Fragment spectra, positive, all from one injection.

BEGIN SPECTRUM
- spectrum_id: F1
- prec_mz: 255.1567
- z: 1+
57.0701 = 12 = C4H9+
67.0546 = 7 = C5H7+
69.0701 = 13 = C5H9+
81.0702 = 8 = C6H9+
83.0857 = 13 = C6H11+
93.0700 = 8 = C7H9+
95.0859 = 8 = C7H11+
208.9554 = 7
219.2120 = 6
255.1573 = 100 = C12H24NaO4+ precursor
END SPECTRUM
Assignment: Composition C12H24NaO4+; not identified further. Another ion of the same compound would help confirm this. Elutes at 745 s. Energy setting: 35.

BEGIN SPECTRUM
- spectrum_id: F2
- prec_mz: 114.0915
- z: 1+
55.0182 = 2 = C3H3O+ (loss of C3H9N)
55.0545 = 7 = C4H7+ (loss of C2H5NO)
67.0544 = 2 = C5H7+ (loss of CH5NO)
68.0497 = 3 = C4H6N+ (loss of C2H6O)
69.0702 = 11 = C5H9+ (loss of CH3NO)
79.0546 = 15 = C6H7+ (loss of H2O + NH3)
95.0496 = 2
96.0813 = 7 = C6H10N+ (loss of H2O)
97.0652 = 3 = C6H9O+ (loss of NH3)
114.0918 = 100 = C6H12NO+ precursor
END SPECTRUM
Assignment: Composition C6H12NO+; not identified further. Elutes at 756 s. Energy setting: 35.

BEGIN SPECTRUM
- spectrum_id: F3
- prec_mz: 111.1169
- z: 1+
50.0658 = 24
55.0544 = 46 = C4H7+ (loss of C4H8)
69.0701 = 100 = C5H9+ (loss of C3H6)
93.0702 = 33
END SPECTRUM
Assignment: Composition C8H15+; not identified further. Elutes at 745 s. Energy setting: 35.

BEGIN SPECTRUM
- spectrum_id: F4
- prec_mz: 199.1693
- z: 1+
55.0546 = 16 = C4H7+
57.0701 = 5 = C4H9+
69.0703 = 100 = C5H9+
74.0968 = 10
83.0858 = 6 = C6H11+
104.9485 = 10
106.9641 = 8
111.1173 = 38 = C8H15+ (loss of C4H8O2)
174.9855 = 6
184.9698 = 5
END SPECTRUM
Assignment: Composition C12H23O2+; not identified further. Elutes at 752 s. Energy setting: 35.

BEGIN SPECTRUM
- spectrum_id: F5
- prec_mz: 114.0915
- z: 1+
55.0546 = 7 = C4H7+ (loss of C2H5NO)
67.0545 = 2 = C5H7+ (loss of CH5NO)
69.0703 = 12 = C5H9+ (loss of CH3NO)
70.0904 = 2
79.0546 = 17 = C6H7+ (loss of H2O + NH3)
86.0967 = 2 = C5H12N+ (loss of CO)
95.0496 = 1
96.0812 = 7 = C6H10N+ (loss of H2O)
97.0652 = 4 = C6H9O+ (loss of NH3)
114.0918 = 100 = C6H12NO+ precursor
END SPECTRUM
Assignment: Composition C6H12NO+; not identified further. Elutes at 751 s. Energy setting: 35.

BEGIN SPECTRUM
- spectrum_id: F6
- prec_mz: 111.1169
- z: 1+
55.0544 = 61 = C4H7+ (loss of C4H8)
61.0318 = 44
69.0701 = 100 = C5H9+ (loss of C3H6)
END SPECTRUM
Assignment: Composition C8H15+; not identified further. Elutes at 750 s. Energy setting: 35.

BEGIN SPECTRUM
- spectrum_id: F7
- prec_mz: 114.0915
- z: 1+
55.0181 = 3 = C3H3O+ (loss of C3H9N)
55.0546 = 6 = C4H7+ (loss of C2H5NO)
67.0546 = 2 = C5H7+ (loss of CH5NO)
68.0497 = 1 = C4H6N+ (loss of C2H6O)
69.0702 = 12 = C5H9+ (loss of CH3NO)
79.0546 = 16 = C6H7+ (loss of H2O + NH3)
86.0966 = 2 = C5H12N+ (loss of CO)
96.0813 = 8 = C6H10N+ (loss of H2O)
97.0651 = 3 = C6H9O+ (loss of NH3)
114.0918 = 100 = C6H12NO+ precursor
END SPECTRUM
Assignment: Composition C6H12NO+; not identified further. Elutes at 746 s. Energy setting: 35.

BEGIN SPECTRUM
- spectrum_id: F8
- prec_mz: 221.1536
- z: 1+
57.0703 = 100 = C4H9+
107.0860 = 34 = C8H11+
109.1015 = 62 = C8H13+
111.0807 = 54 = C7H11O+
119.0860 = 33 = C9H11+
121.0650 = 50 = C8H9O+
137.0967 = 65 = C9H13O+ (loss of C5H8O)
153.0914 = 33 = C9H13O2+ (loss of C5H8)
165.0915 = 39 = C10H13O2+ (loss of C4H8)
193.1593 = 56 = C13H21O+ (loss of CO)
END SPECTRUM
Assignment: Composition C14H21O2+; not identified further. Elutes at 750 s. Energy setting: 35.

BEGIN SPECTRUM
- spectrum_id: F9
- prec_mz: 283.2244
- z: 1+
57.0701 = 5 = C4H9+
69.0702 = 4 = C5H9+
71.0859 = 5 = C5H11+
78.9794 = 3
79.0545 = 3 = C6H7+
83.0860 = 4 = C6H11+
95.0858 = 5 = C7H11+
107.8739 = 3
259.7538 = 3
283.2253 = 100 = C15H32NaO3+ precursor
END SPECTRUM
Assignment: Ion C15H32NaO3+, likely [M+Na]+ of C15H32O3; structure open. Another ion of the same compound would help confirm this. Elutes at 755 s. Energy setting: 35.

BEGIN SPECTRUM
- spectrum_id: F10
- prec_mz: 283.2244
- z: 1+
57.0700 = 5 = C4H9+
69.0699 = 4 = C5H9+
71.0858 = 3 = C5H11+
81.0702 = 3 = C6H9+
82.0728 = 3
114.9614 = 3
121.1015 = 3 = C9H13+
247.2434 = 4
263.9577 = 3
283.2253 = 100 = C15H32NaO3+ precursor
END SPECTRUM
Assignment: Ion C15H32NaO3+, likely [M+Na]+ of C15H32O3; structure open. Another ion of the same compound would help confirm this. Elutes at 749 s. Energy setting: 35.

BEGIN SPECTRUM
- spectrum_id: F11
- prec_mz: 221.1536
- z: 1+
55.0544 = 42 = C4H7+
57.0702 = 100 = C4H9+
81.0701 = 38 = C6H9+
91.0545 = 36 = C7H7+
105.0701 = 39 = C8H9+
107.0857 = 36 = C8H11+
109.1018 = 68 = C8H13+
111.0809 = 61 = C7H11O+
137.0965 = 52 = C9H13O+ (loss of C5H8O)
193.1591 = 51 = C13H21O+ (loss of CO)
END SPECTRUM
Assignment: Composition C14H21O2+; not identified further. Elutes at 761 s. Energy setting: 35.

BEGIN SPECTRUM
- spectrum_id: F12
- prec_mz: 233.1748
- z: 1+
57.0339 = 100 = C3H5O+
59.0495 = 34 = C3H7O+
81.0700 = 4 = C6H9+
84.9784 = 4
115.0759 = 5 = C6H11O2+
136.9677 = 4
141.0661 = 6
176.8086 = 5
215.9363 = 4
219.0285 = 4
END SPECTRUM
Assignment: Composition C12H25O4+; not identified further. Elutes at 753 s. Energy setting: 35.
Ranked candidates: C=CCOCC(C)OCC(C)OCC(C)O as [M+H]+, p=0.05; Tetrapropylene glycol, CC(O)COC(C)COC(C)COC(C)CO as [M+H-H2O]+, p=0.05; other, p=0.90

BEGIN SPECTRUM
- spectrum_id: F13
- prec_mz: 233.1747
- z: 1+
53.0581 = 4
57.0338 = 100 = C3H5O+
59.0495 = 43 = C3H7O+
69.0700 = 5 = C5H9+
78.0999 = 5
81.0702 = 7 = C6H9+
97.0652 = 5 = C6H9O+
158.9407 = 4
175.0015 = 5
216.8034 = 4
END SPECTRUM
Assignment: Composition C12H25O4+; not identified further. Elutes at 748 s. Energy setting: 35.
Ranked candidates: C=CCOCC(C)OCC(C)OCC(C)O as [M+H]+, p=0.05; Tetrapropylene glycol, CC(O)COC(C)COC(C)COC(C)CO as [M+H-H2O]+, p=0.05; other, p=0.90

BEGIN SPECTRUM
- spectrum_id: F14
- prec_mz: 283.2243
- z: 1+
57.0701 = 5 = C4H9+
69.0701 = 5 = C5H9+
71.0859 = 4 = C5H11+
81.0702 = 5 = C6H9+
83.0858 = 5 = C6H11+
123.9202 = 4
141.0665 = 3
236.9491 = 4
283.2254 = 100 = C15H32NaO3+ precursor
END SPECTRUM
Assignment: Ion C15H32NaO3+, likely [M+Na]+ of C15H32O3; structure open. Another ion of the same compound would help confirm this. Elutes at 760 s. Energy setting: 35.

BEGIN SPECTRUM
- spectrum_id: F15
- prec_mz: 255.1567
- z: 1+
55.0545 = 9 = C4H7+
57.0701 = 9 = C4H9+
69.0702 = 11 = C5H9+
71.0859 = 9 = C5H11+
79.0546 = 9 = C6H7+
83.0858 = 19 = C6H11+
85.1016 = 9 = C6H13+
93.0702 = 8 = C7H9+
95.0861 = 7 = C7H11+
255.1575 = 100 = C12H24NaO4+ precursor
END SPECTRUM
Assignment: Composition C12H24NaO4+; not identified further. Another ion of the same compound would help confirm this. Elutes at 755 s. Energy setting: 35.

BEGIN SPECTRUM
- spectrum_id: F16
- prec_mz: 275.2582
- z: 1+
57.0703 = 29 = C4H9+
59.0495 = 100 = C3H7O+
69.0701 = 5 = C5H9+
71.0859 = 67 = C5H11+
83.0858 = 2
85.1016 = 54 = C6H13+
107.0683 = 2
117.0914 = 7 = C6H13O2+
135.1019 = 3
246.9448 = 1
END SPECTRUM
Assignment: Ion C16H35O3+, likely [M+H]+ of C16H34O3; structure open. Elutes at 760 s. Energy setting: 35.
Ranked candidates for C16H34O3 [M+H]+: 1-(1-decoxypropan-2-yloxy)propan-2-ol, CCCCCCCCCCOCC(C)OCC(C)O, p=0.11; CC(C)CCCC(C)CCOCC(C)OCC(C)O (in silico), p=0.08; other, p=0.81

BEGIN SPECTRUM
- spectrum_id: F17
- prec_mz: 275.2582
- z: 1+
57.0703 = 30 = C4H9+
59.0495 = 100 = C3H7O+
69.0701 = 4 = C5H9+
71.0859 = 68 = C5H11+
83.0859 = 2
85.1016 = 50 = C6H13+
99.1171 = 2
117.0915 = 6 = C6H13O2+
135.1012 = 1
229.9248 = 2
END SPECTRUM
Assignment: Ion C16H35O3+, likely [M+H]+ of C16H34O3; structure open. Elutes at 749 s. Energy setting: 35.
Ranked candidates for C16H34O3 [M+H]+: 1-(1-decoxypropan-2-yloxy)propan-2-ol, CCCCCCCCCCOCC(C)OCC(C)O, p=0.11; CC(C)CCCC(C)CCOCC(C)OCC(C)O (in silico), p=0.08; other, p=0.81

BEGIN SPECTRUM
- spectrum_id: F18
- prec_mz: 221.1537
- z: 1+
55.0545 = 39 = C4H7+
57.0702 = 100 = C4H9+
67.0544 = 47 = C5H7+
81.0701 = 42 = C6H9+
107.0858 = 44 = C8H11+
109.1017 = 76 = C8H13+
111.0809 = 69 = C7H11O+
121.0651 = 49 = C8H9O+
137.0965 = 54 = C9H13O+ (loss of C5H8O)
193.1593 = 74 = C13H21O+ (loss of CO)
END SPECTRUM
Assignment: Composition C14H21O2+; not identified further. Elutes at 755 s. Energy setting: 35.

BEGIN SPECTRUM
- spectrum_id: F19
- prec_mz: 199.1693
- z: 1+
55.0546 = 15 = C4H7+
58.9430 = 4
69.0703 = 100 = C5H9+
74.0968 = 9
76.9534 = 5
83.0857 = 6 = C6H11+
88.9530 = 4
104.9486 = 9
106.9640 = 7
111.1173 = 36 = C8H15+ (loss of C4H8O2)
END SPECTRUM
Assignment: Composition C12H23O2+; not identified further. Elutes at 746 s. Energy setting: 35.

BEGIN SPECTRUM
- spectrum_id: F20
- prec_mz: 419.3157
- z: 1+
57.0702 = 27 = C4H9+
71.0859 = 53 = C5H11+
85.1016 = 31 = C6H13+
99.0730 = 3
114.1187 = 3
149.0239 = 100 = C8H5O3+
150.8891 = 3
167.0337 = 5 = C8H7O4+
293.3093 = 4
END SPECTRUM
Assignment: Level 4: C26H42O4 | [M+H]+. Elutes at 762 s. Energy setting: 35.

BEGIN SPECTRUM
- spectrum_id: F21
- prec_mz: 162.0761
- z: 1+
70.0655 = 10 = C4H8N+ (loss of C2H4O4)
73.0288 = 100 = C3H5O2+ (loss of C3H7NO2)
88.0758 = 1
110.0375 = 1
116.0711 = 24 = C5H10NO2+ (loss of CH2O2)
122.9550 = 1
144.0660 = 1
162.0765 = 4 = C6H12NO4+ precursor
END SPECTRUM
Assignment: Composition C6H12NO4+; not identified further. Elutes at 760 s. Energy setting: 35.

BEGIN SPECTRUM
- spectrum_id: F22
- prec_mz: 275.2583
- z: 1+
57.0337 = 2
57.0703 = 31 = C4H9+
59.0495 = 100 = C3H7O+
69.0702 = 4
71.0860 = 65 = C5H11+
83.0860 = 3
85.1016 = 50 = C6H13+
111.1170 = 1
117.0917 = 8 = C6H13O2+
135.1020 = 3
END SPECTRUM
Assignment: Ion C16H35O3+, likely [M+H]+ of C16H34O3; structure open. Elutes at 754 s. Energy setting: 35.
Ranked candidates for C16H34O3 [M+H]+: 1-(1-decoxypropan-2-yloxy)propan-2-ol, CCCCCCCCCCOCC(C)OCC(C)O, p=0.11; CC(C)CCCC(C)CCOCC(C)OCC(C)O (in silico), p=0.08; other, p=0.81

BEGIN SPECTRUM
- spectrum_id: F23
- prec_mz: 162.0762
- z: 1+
70.0655 = 10 = C4H8N+ (loss of C2H4O4)
73.0288 = 100 = C3H5O2+ (loss of C3H7NO2)
116.0711 = 26 = C5H10NO2+ (loss of CH2O2)
144.0657 = 1
162.0766 = 4 = C6H12NO4+ precursor
END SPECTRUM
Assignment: Composition C6H12NO4+; not identified further. Elutes at 749 s. Energy setting: 35.

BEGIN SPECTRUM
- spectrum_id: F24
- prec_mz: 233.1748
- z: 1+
57.0338 = 100 = C3H5O+
59.0495 = 43 = C3H7O+
98.0699 = 4
110.8431 = 4
128.0372 = 4
141.0664 = 5
END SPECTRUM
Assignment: Composition C12H25O4+; not identified further. Elutes at 758 s. Energy setting: 35.
Ranked candidates: C=CCOCC(C)OCC(C)OCC(C)O as [M+H]+, p=0.05; Tetrapropylene glycol, CC(O)COC(C)COC(C)COC(C)CO as [M+H-H2O]+, p=0.05; other, p=0.90

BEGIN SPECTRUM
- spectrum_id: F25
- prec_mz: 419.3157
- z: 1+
54.9734 = 3
57.0702 = 24 = C4H9+
71.0859 = 56 = C5H11+
75.0307 = 4
85.1017 = 26 = C6H13+
149.0239 = 100 = C8H5O3+
END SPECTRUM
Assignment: Best formula C26H42O4 as [M+H]+; not identified further. Elutes at 746 s. Energy setting: 35.

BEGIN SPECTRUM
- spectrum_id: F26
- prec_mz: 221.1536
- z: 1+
57.0702 = 100 = C4H9+
81.0703 = 43 = C6H9+
95.0858 = 35 = C7H11+
107.0858 = 56 = C8H11+
109.1014 = 68 = C8H13+
111.0809 = 87 = C7H11O+
137.0965 = 54 = C9H13O+ (loss of C5H8O)
153.0912 = 46 = C9H13O2+ (loss of C5H8)
165.0912 = 45 = C10H13O2+ (loss of C4H8)
193.1594 = 52 = C13H21O+ (loss of CO)
END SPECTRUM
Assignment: Composition C14H21O2+; not identified further. Elutes at 745 s. Energy setting: 35.

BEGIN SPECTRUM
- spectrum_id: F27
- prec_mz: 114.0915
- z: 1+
55.0181 = 2 = C3H3O+ (loss of C3H9N)
55.0546 = 6 = C4H7+ (loss of C2H5NO)
67.0545 = 3 = C5H7+ (loss of CH5NO)
68.0498 = 2 = C4H6N+ (loss of C2H6O)
69.0703 = 11 = C5H9+ (loss of CH3NO)
72.0812 = 1 = C4H10N+ (loss of C2H2O)
79.0547 = 15 = C6H7+ (loss of H2O + NH3)
96.0812 = 7 = C6H10N+ (loss of H2O)
97.0652 = 2 = C6H9O+ (loss of NH3)
114.0918 = 100 = C6H12NO+ precursor
END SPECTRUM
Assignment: Composition C6H12NO+; not identified further. Elutes at 762 s. Energy setting: 35.

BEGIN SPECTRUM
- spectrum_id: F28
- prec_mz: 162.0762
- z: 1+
70.0656 = 11 = C4H8N+ (loss of C2H4O4)
73.0288 = 100 = C3H5O2+ (loss of C3H7NO2)
116.0711 = 23 = C5H10NO2+ (loss of CH2O2)
144.0659 = 2
162.0767 = 4 = C6H12NO4+ precursor
END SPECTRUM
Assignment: Composition C6H12NO4+; not identified further. Elutes at 755 s. Energy setting: 35.

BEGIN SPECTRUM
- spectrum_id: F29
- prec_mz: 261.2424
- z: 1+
57.0702 = 36 = C4H9+
59.0495 = 100 = C3H7O+
65.9777 = 2
71.0859 = 25 = C5H11+
85.1017 = 18 = C6H13+
103.0758 = 33 = C5H11O2+
161.0402 = 2
END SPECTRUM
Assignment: Ion C15H33O3+, likely [M+H]+ of C15H32O3; structure open. Elutes at 760 s. Energy setting: 35.
Ranked candidates for C15H32O3 [M+H]+: 1-[2-(2-methoxyethoxy)ethoxy]decane, CCCCCCCCCCOCCOCCOC, p=0.45; other, p=0.55

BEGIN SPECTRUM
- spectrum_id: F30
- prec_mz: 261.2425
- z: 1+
57.0702 = 30 = C4H9+
59.0495 = 100 = C3H7O+
71.0859 = 28 = C5H11+
85.1016 = 20 = C6H13+
103.0758 = 37 = C5H11O2+
121.0865 = 2
164.1251 = 2
178.7793 = 2
219.2234 = 2
220.0002 = 2
END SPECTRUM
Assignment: Ion C15H33O3+, likely [M+H]+ of C15H32O3; structure open. Elutes at 754 s. Energy setting: 35.
Ranked candidates for C15H32O3 [M+H]+: 1-[2-(2-methoxyethoxy)ethoxy]decane, CCCCCCCCCCOCCOCCOC, p=0.45; other, p=0.55

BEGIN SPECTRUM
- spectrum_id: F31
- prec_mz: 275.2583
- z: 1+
57.0702 = 29 = C4H9+
59.0495 = 100 = C3H7O+
69.0701 = 5 = C5H9+
71.0859 = 60 = C5H11+
83.0859 = 3
85.1016 = 47 = C6H13+
97.1015 = 2
117.0915 = 6 = C6H13O2+
135.1019 = 2
154.9205 = 1
END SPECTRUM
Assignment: Ion C16H35O3+, likely [M+H]+ of C16H34O3; structure open. Elutes at 765 s. Energy setting: 35.
Ranked candidates for C16H34O3 [M+H]+: 1-(1-decoxypropan-2-yloxy)propan-2-ol, CCCCCCCCCCOCC(C)OCC(C)O, p=0.11; CC(C)CCCC(C)CCOCC(C)OCC(C)O (in silico), p=0.08; other, p=0.81

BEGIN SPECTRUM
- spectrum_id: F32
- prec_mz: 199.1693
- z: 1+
55.0546 = 18 = C4H7+
57.0701 = 7 = C4H9+
69.0703 = 100 = C5H9+
74.0969 = 9
83.0858 = 6 = C6H11+
104.9484 = 6
111.1173 = 30 = C8H15+ (loss of C4H8O2)
168.9745 = 5
174.9854 = 5
184.9698 = 8
END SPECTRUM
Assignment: Composition C12H23O2+; not identified further. Elutes at 762 s. Energy setting: 35.

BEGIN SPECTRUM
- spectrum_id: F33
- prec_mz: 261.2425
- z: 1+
57.0702 = 33 = C4H9+
59.0495 = 100 = C3H7O+
71.0859 = 25 = C5H11+
72.9048 = 2
85.1016 = 20 = C6H13+
103.0758 = 34 = C5H11O2+
121.0866 = 2
139.9635 = 2
END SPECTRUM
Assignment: Ion C15H33O3+, likely [M+H]+ of C15H32O3; structure open. Elutes at 749 s. Energy setting: 35.
Ranked candidates for C15H32O3 [M+H]+: 1-[2-(2-methoxyethoxy)ethoxy]decane, CCCCCCCCCCOCCOCCOC, p=0.45; other, p=0.55

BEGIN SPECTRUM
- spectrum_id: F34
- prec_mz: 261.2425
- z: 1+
57.0702 = 35 = C4H9+
59.0495 = 100 = C3H7O+
64.9110 = 2
71.0859 = 27 = C5H11+
85.1016 = 19 = C6H13+
103.0758 = 33 = C5H11O2+
177.2092 = 2
186.1173 = 2
END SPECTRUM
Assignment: Ion C15H33O3+, likely [M+H]+ of C15H32O3; structure open. Elutes at 765 s. Energy setting: 35.
Ranked candidates for C15H32O3 [M+H]+: 1-[2-(2-methoxyethoxy)ethoxy]decane, CCCCCCCCCCOCCOCCOC, p=0.45; other, p=0.55

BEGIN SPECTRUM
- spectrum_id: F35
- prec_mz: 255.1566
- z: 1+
55.0545 = 12 = C4H7+
57.0701 = 17 = C4H9+
69.0701 = 19 = C5H9+
81.0702 = 13 = C6H9+
83.0858 = 12 = C6H11+
93.0703 = 10 = C7H9+
95.0858 = 14 = C7H11+
149.1330 = 8 = C11H17+
159.0704 = 6
255.1575 = 100 = C12H24NaO4+ precursor
END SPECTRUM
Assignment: Composition C12H24NaO4+; not identified further. Another ion of the same compound would help confirm this. Elutes at 764 s. Energy setting: 35.

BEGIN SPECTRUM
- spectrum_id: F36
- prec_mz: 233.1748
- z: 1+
57.0339 = 100 = C3H5O+
59.0495 = 38 = C3H7O+
61.9099 = 5
81.0702 = 4 = C6H9+
92.9069 = 5
162.8922 = 4
END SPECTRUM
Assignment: Composition C12H25O4+; not identified further. Elutes at 764 s. Energy setting: 35.
Ranked candidates: C=CCOCC(C)OCC(C)OCC(C)O as [M+H]+, p=0.05; Tetrapropylene glycol, CC(O)COC(C)COC(C)COC(C)CO as [M+H-H2O]+, p=0.05; other, p=0.90

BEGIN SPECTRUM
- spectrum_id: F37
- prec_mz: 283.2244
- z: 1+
57.0701 = 6 = C4H9+
67.0544 = 3 = C5H7+
69.0701 = 5 = C5H9+
71.0858 = 3 = C5H11+
78.9247 = 3
81.0702 = 4 = C6H9+
97.0651 = 3 = C6H9O+
236.9502 = 3
255.2939 = 3
283.2254 = 100 = C15H32NaO3+ precursor
END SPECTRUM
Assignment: Ion C15H32NaO3+, likely [M+Na]+ of C15H32O3; structure open. Likely class: Organooxygen compounds. Another ion of the same compound would help confirm this. Elutes at 744 s. Energy setting: 35.

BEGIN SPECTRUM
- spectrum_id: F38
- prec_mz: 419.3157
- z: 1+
57.0702 = 25 = C4H9+
71.0859 = 58 = C5H11+
85.1016 = 31 = C6H13+
149.0238 = 100 = C8H5O3+
167.0342 = 4 = C8H7O4+
195.9651 = 3
234.1934 = 3
246.9436 = 4
309.2718 = 3
END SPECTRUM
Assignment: Ion C26H43O4+; neutral C26H42O4, RDBE 6; structure open. Elutes at 757 s. Energy setting: 35.

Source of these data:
Species: Vibrio cholerae
MS platform: Thermo Fusion Orbitrap
Study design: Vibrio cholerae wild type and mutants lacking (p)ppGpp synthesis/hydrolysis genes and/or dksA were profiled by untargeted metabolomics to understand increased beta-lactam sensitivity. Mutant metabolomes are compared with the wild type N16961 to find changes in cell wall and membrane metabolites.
Strain: N16961 background
Material: bacterial cells
Method: rp pos
Run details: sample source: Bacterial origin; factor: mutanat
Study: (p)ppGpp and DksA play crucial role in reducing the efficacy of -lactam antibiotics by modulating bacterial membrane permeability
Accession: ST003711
